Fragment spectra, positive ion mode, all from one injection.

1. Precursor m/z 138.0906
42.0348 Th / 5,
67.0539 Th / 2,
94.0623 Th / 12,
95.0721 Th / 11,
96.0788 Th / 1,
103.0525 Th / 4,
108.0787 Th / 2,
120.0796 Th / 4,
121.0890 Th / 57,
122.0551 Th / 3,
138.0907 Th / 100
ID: Ion C8H12NO+, likely [M+H]+ of C8H11NO; structure open. (p = 0.72).
Candidates, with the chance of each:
  2,4,6-Trimethylpyridine 1-oxide, Cc1cc(C)[n+]([O-])c(C)c1 as [M+H]+: 0.25
  1-hydroxy-2,4,5-trimethylpyridin-1-ium, Cc1cc(C)[n+](O)cc1C as [M]+: 0.13
  1-hydroxy-2,3,6-trimethylpyridin-1-ium, Cc1ccc(C)[n+](O)c1C as [M]+: 0.09
  1-hydroxy-2,3,4-trimethylpyridin-1-ium, Cc1cc[n+](O)c(C)c1C as [M]+: 0.07
  2,3,5-trimethyl-1-oxidopyridin-1-ium, Cc1cc(C)c(C)[n+]([O-])c1 as [M+H]+: 0.04
  something else: 0.42

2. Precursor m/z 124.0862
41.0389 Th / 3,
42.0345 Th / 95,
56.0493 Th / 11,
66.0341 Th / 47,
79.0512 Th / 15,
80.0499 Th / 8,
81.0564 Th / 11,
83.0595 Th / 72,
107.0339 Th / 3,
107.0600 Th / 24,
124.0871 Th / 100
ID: Fragment formulas: 107.0600 C6H7N2+, 83.0595 C4H7N2+, 66.0341 C4H4N+, 42.0345 C2H4N+. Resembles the [M+H]+ spectrum of 2,3,5-Trimethylpyrazine (Cc1cnc(C)c(C)n1, m/z 123.0917); the precursor differs by +N -CH. Likely C6H9N3, observed as [M+H]+. Treat the relationship as a lead only. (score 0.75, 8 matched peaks).

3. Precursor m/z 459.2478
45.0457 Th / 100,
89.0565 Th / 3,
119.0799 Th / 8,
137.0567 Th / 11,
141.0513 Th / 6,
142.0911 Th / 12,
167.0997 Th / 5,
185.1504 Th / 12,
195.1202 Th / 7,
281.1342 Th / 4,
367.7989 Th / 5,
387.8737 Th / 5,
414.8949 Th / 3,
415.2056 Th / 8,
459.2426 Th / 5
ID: No confident match or formula.

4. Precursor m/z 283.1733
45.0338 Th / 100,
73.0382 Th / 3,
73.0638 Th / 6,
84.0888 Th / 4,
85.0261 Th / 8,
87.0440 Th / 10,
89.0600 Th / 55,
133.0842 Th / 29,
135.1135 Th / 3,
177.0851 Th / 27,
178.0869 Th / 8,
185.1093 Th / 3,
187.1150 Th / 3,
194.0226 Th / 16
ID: Fragments: 133.0842 C6H13O3+, 89.0600 C4H9O2+, 87.0440 C4H7O2+, 45.0338 C2H5O+. [M+H]+ of C12H26O7: Hexaethylene glycol, OCCOCCOCCOCCOCCOCCO. (p = 0.93).
Candidates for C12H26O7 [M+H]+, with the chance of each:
  Hexaethylene glycol, OCCOCCOCCOCCOCCOCCO: 0.93
  something else: 0.07

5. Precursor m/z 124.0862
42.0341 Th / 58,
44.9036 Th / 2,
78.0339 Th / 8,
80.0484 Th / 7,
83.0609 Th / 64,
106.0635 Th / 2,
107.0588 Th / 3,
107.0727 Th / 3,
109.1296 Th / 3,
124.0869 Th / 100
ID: Fragments: 83.0609 C4H7N2+, 78.0339 C5H4N+, 42.0341 C2H4N+. The ion is C6H10N3+. (p = 1.00).

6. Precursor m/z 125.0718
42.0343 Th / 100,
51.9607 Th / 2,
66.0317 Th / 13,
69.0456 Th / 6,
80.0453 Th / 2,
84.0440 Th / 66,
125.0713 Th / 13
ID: Fragments: 84.0440 C4H6NO+, 69.0456 C3H5N2+, 42.0343 C2H4N+. The ion is C6H9N2O+. (p = 0.91).

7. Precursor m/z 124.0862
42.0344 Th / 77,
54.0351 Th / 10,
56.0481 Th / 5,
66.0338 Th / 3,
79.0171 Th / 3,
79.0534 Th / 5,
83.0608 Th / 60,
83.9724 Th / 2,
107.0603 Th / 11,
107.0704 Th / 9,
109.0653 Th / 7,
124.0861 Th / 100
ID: Peaks explained: 107.0603 C6H7N2+, 83.0608 C4H7N2+, 54.0351 C3H4N+, 42.0344 C2H4N+. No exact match. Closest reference: 2,3,5-Trimethylpyrazine, Cc1cnc(C)c(C)n1 ([M+H]+ 123.0917), shifted by +0.9952 (+N -CH). Formula C6H9N3, [M+H]+. Treat the relationship as a lead only. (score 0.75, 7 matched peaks).

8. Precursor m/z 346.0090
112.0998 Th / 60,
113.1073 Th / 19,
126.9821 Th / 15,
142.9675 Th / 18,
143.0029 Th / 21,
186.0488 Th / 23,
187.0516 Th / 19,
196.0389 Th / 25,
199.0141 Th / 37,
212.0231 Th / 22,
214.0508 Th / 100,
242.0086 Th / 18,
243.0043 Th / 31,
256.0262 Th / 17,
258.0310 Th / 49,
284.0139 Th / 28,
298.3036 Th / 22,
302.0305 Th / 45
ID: Unassigned.

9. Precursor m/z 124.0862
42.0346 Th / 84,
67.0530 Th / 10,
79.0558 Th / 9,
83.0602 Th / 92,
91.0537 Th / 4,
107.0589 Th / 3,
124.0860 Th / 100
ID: Main product ions: 83.0602 C4H7N2+, 67.0530 C5H7+, 42.0346 C2H4N+. The ion is C6H10N3+. (p = 1.00).

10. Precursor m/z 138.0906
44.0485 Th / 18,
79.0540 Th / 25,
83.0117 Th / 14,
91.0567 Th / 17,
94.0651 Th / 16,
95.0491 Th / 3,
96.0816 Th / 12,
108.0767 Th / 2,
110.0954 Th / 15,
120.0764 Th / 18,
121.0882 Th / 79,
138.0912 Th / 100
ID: Assigned ions: 110.0954 C7H12N+, 96.0816 C6H10N+, 95.0491 C6H7O+, 94.0651 C6H8N+, 79.0540 C6H7+, 44.0485 C2H6N+. The ion is C8H12NO+. (p = 1.00).
Candidates, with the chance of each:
  2,4,6-Trimethylpyridine 1-oxide, Cc1cc(C)[n+]([O-])c(C)c1 as [M+H]+: 0.11
  1-hydroxy-3,4,5-trimethylpyridin-1-ium, Cc1c[n+](O)cc(C)c1C as [M]+: 0.10
  1-hydroxy-2,3,6-trimethylpyridin-1-ium, Cc1ccc(C)[n+](O)c1C as [M]+: 0.09
  1-hydroxy-2,3,4-trimethylpyridin-1-ium, Cc1cc[n+](O)c(C)c1C as [M]+: 0.05
  something else: 0.65

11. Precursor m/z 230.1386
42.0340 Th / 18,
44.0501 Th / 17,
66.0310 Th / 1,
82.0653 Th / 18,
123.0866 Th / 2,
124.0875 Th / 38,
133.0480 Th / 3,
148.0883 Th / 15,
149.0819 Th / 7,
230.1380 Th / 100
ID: Main product ions: 124.0875 C6H10N3+, 82.0653 C5H8N+, 44.0501 C2H6N+, 42.0340 C2H4N+. The ion is C12H16N5+. (p = 0.94).

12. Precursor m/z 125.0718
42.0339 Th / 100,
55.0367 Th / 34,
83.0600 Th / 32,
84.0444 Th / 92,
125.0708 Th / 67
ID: Main product ions: 84.0444 C4H6NO+, 83.0600 C4H7N2+, 42.0339 C2H4N+. The ion is C6H9N2O+. (p = 0.91).

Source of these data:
Sample origin: Homo sapiens
Instrument: 6545 Q-TOF LC/MS
Study: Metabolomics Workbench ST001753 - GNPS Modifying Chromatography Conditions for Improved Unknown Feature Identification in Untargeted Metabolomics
